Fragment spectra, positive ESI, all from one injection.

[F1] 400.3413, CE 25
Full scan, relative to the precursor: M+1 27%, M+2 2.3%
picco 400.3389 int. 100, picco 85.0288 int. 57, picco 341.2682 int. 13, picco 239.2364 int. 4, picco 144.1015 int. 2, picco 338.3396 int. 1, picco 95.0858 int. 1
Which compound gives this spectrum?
Lipid: CAR 16:0 (C23H45NO4, [M+H]+). Observed at 107 s.
Peaks:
400.3389 = C23H46NO4+ precursor
341.2682 = C20H37O4+ (C3H9N lost)
239.2364 = C16H31O+
85.0288 = C4H5O2+

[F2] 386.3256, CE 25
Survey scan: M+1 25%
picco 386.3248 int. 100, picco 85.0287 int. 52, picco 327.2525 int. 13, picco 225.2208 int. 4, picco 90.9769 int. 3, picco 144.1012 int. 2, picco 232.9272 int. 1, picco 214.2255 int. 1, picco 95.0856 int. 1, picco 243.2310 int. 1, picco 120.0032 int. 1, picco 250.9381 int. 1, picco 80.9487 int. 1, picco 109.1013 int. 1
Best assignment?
Fragments are those of a acylcarnitine. Mass fits CAR 15:0, C22H43NO4, as [M+H]+. Observed at 100 s.
Peaks:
386.3248 = C22H44NO4+ precursor
327.2525 = C19H35O4+ (C3H9N lost)
225.2208 = C15H29O+
144.1012 = C7H14NO2+
85.0287 = C4H5O2+

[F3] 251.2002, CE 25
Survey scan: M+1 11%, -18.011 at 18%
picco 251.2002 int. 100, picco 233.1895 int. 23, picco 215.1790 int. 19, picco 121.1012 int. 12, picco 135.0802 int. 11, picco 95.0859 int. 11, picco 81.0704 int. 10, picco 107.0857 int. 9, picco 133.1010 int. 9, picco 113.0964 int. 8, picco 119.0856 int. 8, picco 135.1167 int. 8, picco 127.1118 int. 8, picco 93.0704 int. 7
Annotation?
Composition C16H27O2+; not identified further. Observed at 102 s.
Peaks:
251.2002 = C16H27O2+ precursor
233.1895 = C16H25O+ (H2O lost)
215.1790 = C16H23+ (2 H2O lost)
135.1167 = C10H15+
135.0802 = C9H11O+
133.1010 = C10H13+
127.1118 = C8H15O+
121.1012 = C9H13+
119.0856 = C9H11+
113.0964 = C7H13O+
107.0857 = C8H11+
95.0859 = C7H11+
93.0704 = C7H9+
81.0704 = C6H9+

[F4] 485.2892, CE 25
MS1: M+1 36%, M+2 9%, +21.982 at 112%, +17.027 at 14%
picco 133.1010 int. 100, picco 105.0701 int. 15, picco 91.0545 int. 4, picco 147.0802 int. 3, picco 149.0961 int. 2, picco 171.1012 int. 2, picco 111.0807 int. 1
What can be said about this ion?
C29H40O6, [M+H]+: CCCc1ccc(C2OC(C(O)CO)C3OC(c4ccc(CCC)cc4)OC(CCC)C3O2)cc1 or an isomer (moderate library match). Class: Benzene and substituted derivatives. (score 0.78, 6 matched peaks). Observed at 103 s.
Peaks:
149.0961 = C10H13O+
147.0802 = C10H11O+
133.1010 = C10H13+
111.0807 = C7H11O+
105.0701 = C8H9+
91.0545 = C7H7+

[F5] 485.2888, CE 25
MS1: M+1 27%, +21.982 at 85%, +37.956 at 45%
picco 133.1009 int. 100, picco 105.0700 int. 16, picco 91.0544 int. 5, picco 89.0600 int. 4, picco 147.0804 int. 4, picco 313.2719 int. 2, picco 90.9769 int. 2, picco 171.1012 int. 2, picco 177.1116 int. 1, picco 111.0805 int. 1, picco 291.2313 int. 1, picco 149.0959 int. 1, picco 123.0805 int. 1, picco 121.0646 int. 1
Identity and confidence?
[M+H]+ of C29H40O6; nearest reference CCCc1ccc(C2OC(C(O)CO)C3OC(c4ccc(CCC)cc4)OC(CCC)C3O2)cc1, or a close isomer. Belongs to Benzene and substituted derivatives. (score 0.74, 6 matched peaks). Observed at 96 s.
Peaks:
149.0959 = C10H13O+
147.0804 = C10H11O+
133.1009 = C10H13+
111.0805 = C7H11O+
105.0700 = C8H9+
91.0544 = C7H7+

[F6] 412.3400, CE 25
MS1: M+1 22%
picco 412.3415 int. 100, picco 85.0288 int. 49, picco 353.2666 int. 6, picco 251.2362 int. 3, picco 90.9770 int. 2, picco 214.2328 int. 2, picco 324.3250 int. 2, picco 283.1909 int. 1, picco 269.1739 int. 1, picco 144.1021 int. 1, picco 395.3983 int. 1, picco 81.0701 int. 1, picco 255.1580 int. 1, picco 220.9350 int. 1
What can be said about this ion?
Composition C24H46NO4+; not identified further. Likely class: Fatty Acyls. Observed at 105 s.
Peaks:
412.3415 = C24H46NO4+ precursor
251.2362 = C17H31O+
85.0288 = C4H5O2+

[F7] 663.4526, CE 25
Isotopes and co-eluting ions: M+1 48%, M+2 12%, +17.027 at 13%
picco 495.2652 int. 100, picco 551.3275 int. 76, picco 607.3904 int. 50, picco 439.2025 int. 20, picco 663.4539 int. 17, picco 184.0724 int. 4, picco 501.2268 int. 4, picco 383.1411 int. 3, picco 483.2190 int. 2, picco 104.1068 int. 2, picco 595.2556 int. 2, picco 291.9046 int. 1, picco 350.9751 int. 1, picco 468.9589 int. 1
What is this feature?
[M+H]+ of Tris(2,4-di-tert-butylphenyl)phosphate (C42H63O4P); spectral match. CC(C)(C)c1ccc(OP(=O)(Oc2ccc(C(C)(C)C)cc2C(C)(C)C)Oc2ccc(C(C)(C)C)cc2C(C)(C)C)c(C(C)(C)C)c1 No standard was run, so an isomer is possible. (Organic acids and derivatives / Organic phosphoric acids and derivatives). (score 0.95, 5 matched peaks). Observed at 102 s.
Peaks:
663.4539 = C42H64O4P+ precursor
607.3904 = C38H56O4P+ (C4H8 lost)
551.3275 = C34H48O4P+
495.2652 = C30H40O4P+
439.2025 = C26H32O4P+
383.1411 = C22H24O4P+

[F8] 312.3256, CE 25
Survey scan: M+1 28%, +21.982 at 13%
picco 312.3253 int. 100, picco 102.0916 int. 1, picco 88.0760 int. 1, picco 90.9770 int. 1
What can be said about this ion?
Composition C20H42NO+; not identified further. Another ion of the same compound would help confirm this. Observed at 102 s.
Peaks:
312.3253 = C20H42NO+ precursor
102.0916 = C5H12NO+
88.0760 = C4H10NO+

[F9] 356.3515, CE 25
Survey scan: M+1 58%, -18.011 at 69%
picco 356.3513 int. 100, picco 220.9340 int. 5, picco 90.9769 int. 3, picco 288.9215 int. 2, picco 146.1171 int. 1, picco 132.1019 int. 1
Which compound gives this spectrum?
Not annotated. Observed at 106 s.

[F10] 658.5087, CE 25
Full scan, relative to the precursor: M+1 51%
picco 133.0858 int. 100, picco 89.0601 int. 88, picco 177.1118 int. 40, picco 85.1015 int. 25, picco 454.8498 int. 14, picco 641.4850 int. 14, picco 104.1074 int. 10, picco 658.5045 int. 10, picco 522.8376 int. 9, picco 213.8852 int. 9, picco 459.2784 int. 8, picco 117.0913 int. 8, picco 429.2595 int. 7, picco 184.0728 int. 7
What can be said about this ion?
Composition C33H72NO11+; not identified further. Likely class: Organooxygen compounds. Observed at 106 s.
Peaks:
658.5045 = C33H72NO11+ precursor
641.4850 = C33H69O11+ (NH3 lost)
177.1118 = C8H17O4+
133.0858 = C6H13O3+
117.0913 = C6H13O2+
89.0601 = C4H9O2+
85.1015 = C6H13+

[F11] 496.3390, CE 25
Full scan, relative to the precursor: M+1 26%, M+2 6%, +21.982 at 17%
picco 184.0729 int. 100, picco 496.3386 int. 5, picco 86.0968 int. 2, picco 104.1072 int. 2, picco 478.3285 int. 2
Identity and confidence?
Composition C24H51NO7P+; not identified further. Likely class: Glycerophospholipids. Observed at 102 s.
Peaks:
496.3386 = C24H51NO7P+ precursor
184.0729 = C5H15NO4P+

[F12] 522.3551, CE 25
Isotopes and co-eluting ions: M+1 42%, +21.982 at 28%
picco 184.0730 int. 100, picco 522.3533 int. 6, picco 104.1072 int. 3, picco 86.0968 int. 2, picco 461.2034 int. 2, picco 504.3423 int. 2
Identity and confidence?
[M+H]+ of LPC 18:1, C26H52NO7P (rule-based lipid annotation). Double-bond position and branching are not determined. Observed at 105 s.
Peaks:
522.3533 = C26H53NO7P+ precursor
184.0730 = C5H15NO4P+

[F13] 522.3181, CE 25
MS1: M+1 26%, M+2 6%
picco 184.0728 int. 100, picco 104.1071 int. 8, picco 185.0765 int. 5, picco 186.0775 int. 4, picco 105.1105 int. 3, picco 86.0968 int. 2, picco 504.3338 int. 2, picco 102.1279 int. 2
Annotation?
Likely formula C25H48NO8P ([M+H]+, ion C25H49NO8P+). Likely class: Glycerophospholipids. Observed at 93 s.
Peaks:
184.0728 = C5H15NO4P+
104.1071 = C5H14NO+

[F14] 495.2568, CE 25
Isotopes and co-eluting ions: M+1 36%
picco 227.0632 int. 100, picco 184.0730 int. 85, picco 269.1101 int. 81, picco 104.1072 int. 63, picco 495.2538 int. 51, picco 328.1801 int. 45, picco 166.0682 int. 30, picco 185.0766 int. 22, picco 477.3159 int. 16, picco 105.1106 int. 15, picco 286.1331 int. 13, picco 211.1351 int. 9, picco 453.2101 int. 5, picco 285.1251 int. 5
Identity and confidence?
No confident match or formula. Observed at 96 s.

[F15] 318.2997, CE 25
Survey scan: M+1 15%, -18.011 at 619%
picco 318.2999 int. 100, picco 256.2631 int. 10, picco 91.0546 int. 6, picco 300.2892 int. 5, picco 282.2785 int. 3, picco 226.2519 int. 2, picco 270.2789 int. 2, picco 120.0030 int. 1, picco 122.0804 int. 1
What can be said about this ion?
Likely formula C18H39NO3 ([M+H]+, ion C18H40NO3+). Observed at 105 s.
Peaks:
318.2999 = C18H40NO3+ precursor
300.2892 = C18H38NO2+ (H2O lost)
282.2785 = C18H36NO+ (2 H2O lost)
270.2789 = C17H36NO+ (CH4O2 lost)
256.2631 = C16H34NO+ (C2H6O2 lost)
122.0804 = C4H12NO3+
91.0546 = C7H7+

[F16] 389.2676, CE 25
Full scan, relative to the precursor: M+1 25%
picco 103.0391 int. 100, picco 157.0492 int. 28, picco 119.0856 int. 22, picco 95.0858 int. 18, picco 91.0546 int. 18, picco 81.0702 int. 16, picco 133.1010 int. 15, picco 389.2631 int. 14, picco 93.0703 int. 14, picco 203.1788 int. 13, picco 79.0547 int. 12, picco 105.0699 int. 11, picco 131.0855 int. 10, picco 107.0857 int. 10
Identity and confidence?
Composition C24H37O4+; not identified further. Observed at 94 s.
Peaks:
203.1788 = C15H23+
157.0492 = C7H9O4+
133.1010 = C10H13+
131.0855 = C10H11+
119.0856 = C9H11+
107.0857 = C8H11+
105.0699 = C8H9+
103.0391 = C4H7O3+
95.0858 = C7H11+
93.0703 = C7H9+
91.0546 = C7H7+
81.0702 = C6H9+
79.0547 = C6H7+

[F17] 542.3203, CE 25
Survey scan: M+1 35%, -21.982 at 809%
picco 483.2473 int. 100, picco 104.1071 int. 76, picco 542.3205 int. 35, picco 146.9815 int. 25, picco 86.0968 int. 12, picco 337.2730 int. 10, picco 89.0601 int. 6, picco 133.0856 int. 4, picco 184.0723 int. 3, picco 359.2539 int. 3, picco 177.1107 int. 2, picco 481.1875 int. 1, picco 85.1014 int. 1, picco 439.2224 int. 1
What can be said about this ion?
Likely formula C26H50NO7P ([M+Na]+, ion C26H50NNaO7P+). Likely class: Glycerophospholipids. Observed at 93 s.
Peaks:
542.3205 = C26H50NNaO7P+ precursor
483.2473 = C23H41NaO7P+ (C3H9N lost)
337.2730 = C21H37O3+
146.9815 = C2H5NaO4P+
104.1071 = C5H14NO+
86.0968 = C5H12N+

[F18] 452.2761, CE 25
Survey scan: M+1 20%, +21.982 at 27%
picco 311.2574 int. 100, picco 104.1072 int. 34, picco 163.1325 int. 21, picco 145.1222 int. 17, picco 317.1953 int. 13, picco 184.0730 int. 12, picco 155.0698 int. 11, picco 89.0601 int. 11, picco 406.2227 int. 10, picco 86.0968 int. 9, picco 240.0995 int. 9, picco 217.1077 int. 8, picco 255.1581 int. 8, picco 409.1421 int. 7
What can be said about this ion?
Composition C21H43NO7P+; not identified further. Likely class: Glycerophospholipids. Observed at 97 s.
Peaks:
311.2574 = C19H35O3+
240.0995 = C8H19NO5P+
184.0730 = C5H15NO4P+
163.1325 = C8H19O3+
155.0698 = C8H11O3+
145.1222 = C8H17O2+
104.1072 = C5H14NO+
89.0601 = C4H9O2+
86.0968 = C5H12N+

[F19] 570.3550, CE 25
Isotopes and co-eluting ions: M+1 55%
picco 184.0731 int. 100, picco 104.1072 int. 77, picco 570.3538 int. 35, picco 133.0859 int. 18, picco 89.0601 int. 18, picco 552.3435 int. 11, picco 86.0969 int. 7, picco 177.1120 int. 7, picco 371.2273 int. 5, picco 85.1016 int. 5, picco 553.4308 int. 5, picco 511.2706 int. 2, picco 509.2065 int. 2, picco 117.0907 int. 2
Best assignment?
Fragments are those of a lysophosphatidylcholine. Mass fits LPC 22:5, C30H52NO7P, as [M+H]+. Double-bond position and branching are not determined. Observed at 106 s.
Peaks:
570.3538 = C30H53NO7P+ precursor
184.0731 = C5H15NO4P+
104.1072 = C5H14NO+
86.0969 = C5H12N+
85.1016 = C6H13+

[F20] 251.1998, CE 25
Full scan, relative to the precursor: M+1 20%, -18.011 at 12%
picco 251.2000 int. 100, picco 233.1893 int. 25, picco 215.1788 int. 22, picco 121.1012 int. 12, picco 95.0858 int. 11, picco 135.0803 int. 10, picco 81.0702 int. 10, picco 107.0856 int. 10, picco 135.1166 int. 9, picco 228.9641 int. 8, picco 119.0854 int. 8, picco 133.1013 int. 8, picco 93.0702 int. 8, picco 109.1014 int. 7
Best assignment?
Composition C16H27O2+; not identified further. Observed at 95 s.
Peaks:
251.2000 = C16H27O2+ precursor
233.1893 = C16H25O+ (H2O lost)
215.1788 = C16H23+ (2 H2O lost)
135.1166 = C10H15+
135.0803 = C9H11O+
133.1013 = C10H13+
121.1012 = C9H13+
119.0854 = C9H11+
109.1014 = C8H13+
107.0856 = C8H11+
95.0858 = C7H11+
93.0702 = C7H9+
81.0702 = C6H9+

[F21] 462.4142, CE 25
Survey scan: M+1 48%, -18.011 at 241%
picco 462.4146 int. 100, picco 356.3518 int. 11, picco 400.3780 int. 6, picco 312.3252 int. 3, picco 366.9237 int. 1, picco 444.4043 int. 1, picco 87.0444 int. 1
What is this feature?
Likely formula C26H55NO5 ([M+H]+, ion C26H56NO5+). Observed at 106 s.
Chance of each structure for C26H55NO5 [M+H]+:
22% CCCCCCCCCCCCCCCCN(CCOCCO)CCOCCOCCO (in silico)
78% not listed
Peaks:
462.4146 = C26H56NO5+ precursor
444.4043 = C26H54NO4+ (H2O lost)
400.3780 = C24H50NO3+ (C2H6O2 lost)
356.3518 = C22H46NO2+
87.0444 = C4H7O2+

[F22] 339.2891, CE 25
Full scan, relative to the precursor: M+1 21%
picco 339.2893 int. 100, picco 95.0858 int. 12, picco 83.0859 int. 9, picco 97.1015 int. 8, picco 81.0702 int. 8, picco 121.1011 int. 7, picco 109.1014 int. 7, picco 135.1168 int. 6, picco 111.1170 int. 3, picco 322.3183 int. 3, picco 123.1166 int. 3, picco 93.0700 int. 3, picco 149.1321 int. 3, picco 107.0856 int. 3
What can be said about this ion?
Composition C21H39O3+; not identified further. Likely class: Glycerolipids. Observed at 103 s.
Peaks:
339.2893 = C21H39O3+ precursor
149.1321 = C11H17+
135.1168 = C10H15+
123.1166 = C9H15+
121.1011 = C9H13+
111.1170 = C8H15+
109.1014 = C8H13+
107.0856 = C8H11+
97.1015 = C7H13+
95.0858 = C7H11+
93.0700 = C7H9+
83.0859 = C6H11+
81.0702 = C6H9+

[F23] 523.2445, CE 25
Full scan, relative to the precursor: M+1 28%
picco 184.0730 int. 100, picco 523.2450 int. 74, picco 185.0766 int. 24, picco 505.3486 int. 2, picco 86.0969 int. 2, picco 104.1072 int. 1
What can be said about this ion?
Not annotated. Observed at 107 s.

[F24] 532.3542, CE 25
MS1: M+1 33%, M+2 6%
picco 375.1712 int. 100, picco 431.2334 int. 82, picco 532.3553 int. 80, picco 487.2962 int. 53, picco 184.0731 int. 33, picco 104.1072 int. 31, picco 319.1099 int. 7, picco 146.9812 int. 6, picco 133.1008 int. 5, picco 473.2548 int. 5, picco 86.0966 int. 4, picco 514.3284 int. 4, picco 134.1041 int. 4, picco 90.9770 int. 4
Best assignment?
Unassigned. Observed at 99 s.

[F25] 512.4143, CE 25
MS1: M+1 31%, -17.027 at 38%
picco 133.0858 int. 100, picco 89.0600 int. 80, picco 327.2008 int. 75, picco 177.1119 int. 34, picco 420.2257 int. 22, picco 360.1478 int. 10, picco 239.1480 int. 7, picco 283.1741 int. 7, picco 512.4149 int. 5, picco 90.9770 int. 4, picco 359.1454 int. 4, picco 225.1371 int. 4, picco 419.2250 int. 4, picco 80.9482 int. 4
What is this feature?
Likely formula C26H54O8 ([M+NH4]+, ion C26H58NO8+). Likely class: Organooxygen compounds. Observed at 106 s.
Chance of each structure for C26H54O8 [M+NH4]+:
28% Dodecylheptaglycol, CCCCCCCCCCCCOCCOCCOCCOCCOCCOCCOCCO
5% CCCCCCCCCCC(C)OCCOCCOCCOCCOCCOCCOCCO (in silico)
67% not listed
Peaks:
512.4149 = C26H58NO8+ precursor
327.2008 = C14H31O8+
177.1119 = C8H17O4+
133.0858 = C6H13O3+
89.0600 = C4H9O2+

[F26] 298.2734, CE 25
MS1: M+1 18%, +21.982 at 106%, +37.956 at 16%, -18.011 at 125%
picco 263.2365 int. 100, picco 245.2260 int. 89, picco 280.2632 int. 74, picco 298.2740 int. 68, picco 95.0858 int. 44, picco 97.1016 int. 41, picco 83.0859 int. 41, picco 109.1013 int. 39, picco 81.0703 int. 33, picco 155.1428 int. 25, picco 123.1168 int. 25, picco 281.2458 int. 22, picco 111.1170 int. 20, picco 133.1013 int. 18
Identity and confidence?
Composition C18H36NO2+; not identified further. Likely class: Fatty Acyls. Observed at 100 s.
Peaks:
298.2740 = C18H36NO2+ precursor
280.2632 = C18H34NO+ (H2O lost)
263.2365 = C18H31O+ (H2O + NH3 lost)
245.2260 = C18H29+ (2 H2O + NH3 lost)
155.1428 = C10H19O+
133.1013 = C10H13+
123.1168 = C9H15+
111.1170 = C8H15+
109.1013 = C8H13+
97.1016 = C7H13+
95.0858 = C7H11+
83.0859 = C6H11+
81.0703 = C6H9+

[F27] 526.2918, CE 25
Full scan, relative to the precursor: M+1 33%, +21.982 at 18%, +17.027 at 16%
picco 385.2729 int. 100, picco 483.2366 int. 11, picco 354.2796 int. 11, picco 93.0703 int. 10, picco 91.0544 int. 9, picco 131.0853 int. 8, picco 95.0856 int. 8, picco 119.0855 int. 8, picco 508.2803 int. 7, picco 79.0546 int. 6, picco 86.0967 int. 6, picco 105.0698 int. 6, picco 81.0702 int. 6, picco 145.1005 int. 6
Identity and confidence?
[M+H]+ of LPE 22:6, C27H44NO7P (rule-based lipid annotation). Double-bond position and branching are not determined. Observed at 95 s.
Peaks:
385.2729 = C25H37O3+
354.2796 = C24H36NO+
145.1005 = C11H13+
131.0853 = C10H11+
119.0855 = C9H11+
105.0698 = C8H9+
95.0856 = C7H11+
93.0703 = C7H9+
91.0544 = C7H7+
81.0702 = C6H9+
79.0546 = C6H7+

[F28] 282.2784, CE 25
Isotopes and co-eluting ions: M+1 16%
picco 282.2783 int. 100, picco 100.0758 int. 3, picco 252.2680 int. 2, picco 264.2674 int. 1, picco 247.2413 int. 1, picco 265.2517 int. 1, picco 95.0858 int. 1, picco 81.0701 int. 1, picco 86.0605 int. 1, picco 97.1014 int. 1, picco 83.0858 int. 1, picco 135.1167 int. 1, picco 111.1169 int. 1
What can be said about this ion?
Composition C18H36NO+; not identified further. Observed at 96 s.
Peaks:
282.2783 = C18H36NO+ precursor
252.2680 = C17H34N+ (CH2O lost)
247.2413 = C18H31+ (H2O + NH3 lost)
135.1167 = C10H15+
111.1169 = C8H15+
100.0758 = C5H10NO+
97.1014 = C7H13+
95.0858 = C7H11+
86.0605 = C4H8NO+
83.0858 = C6H11+
81.0701 = C6H9+

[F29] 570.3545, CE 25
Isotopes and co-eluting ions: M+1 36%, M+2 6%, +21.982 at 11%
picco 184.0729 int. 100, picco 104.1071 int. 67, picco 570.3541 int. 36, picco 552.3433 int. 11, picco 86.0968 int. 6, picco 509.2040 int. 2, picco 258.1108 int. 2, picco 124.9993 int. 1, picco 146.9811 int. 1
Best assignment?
LPC 22:5, C30H52NO7P, [M+H]+; lysophosphatidylcholine by its class-specific fragments. The chain is known only by its carbons and double bonds. Observed at 99 s.
Peaks:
570.3541 = C30H53NO7P+ precursor
184.0729 = C5H15NO4P+
104.1071 = C5H14NO+
86.0968 = C5H12N+

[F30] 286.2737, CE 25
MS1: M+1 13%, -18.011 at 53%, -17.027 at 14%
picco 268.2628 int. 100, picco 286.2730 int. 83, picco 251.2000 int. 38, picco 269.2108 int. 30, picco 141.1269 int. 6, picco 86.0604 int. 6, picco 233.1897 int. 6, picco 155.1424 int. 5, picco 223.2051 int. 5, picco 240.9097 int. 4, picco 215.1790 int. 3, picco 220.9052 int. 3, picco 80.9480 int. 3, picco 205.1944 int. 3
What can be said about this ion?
Likely formula C17H35NO2 ([M+H]+, ion C17H36NO2+). Observed at 97 s.
Peaks:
286.2730 = C17H36NO2+ precursor
268.2628 = C17H34NO+ (H2O lost)
223.2051 = C15H27O+ (C2H9NO lost)
155.1424 = C10H19O+
141.1269 = C9H17O+
86.0604 = C4H8NO+

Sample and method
Organism or sample type: Homo sapiens
Acquired on: ABI Sciex 6600 TripleTOF
This injection: material: Cultured cells; strain: PLC/PRF/5 (PLC) hepatocellular carcinoma cell line; genotype: wild type; chromatography: HILIC; ACQUITY UPLC BEH Amide (100 x 2.1mm,1.7um)
Project: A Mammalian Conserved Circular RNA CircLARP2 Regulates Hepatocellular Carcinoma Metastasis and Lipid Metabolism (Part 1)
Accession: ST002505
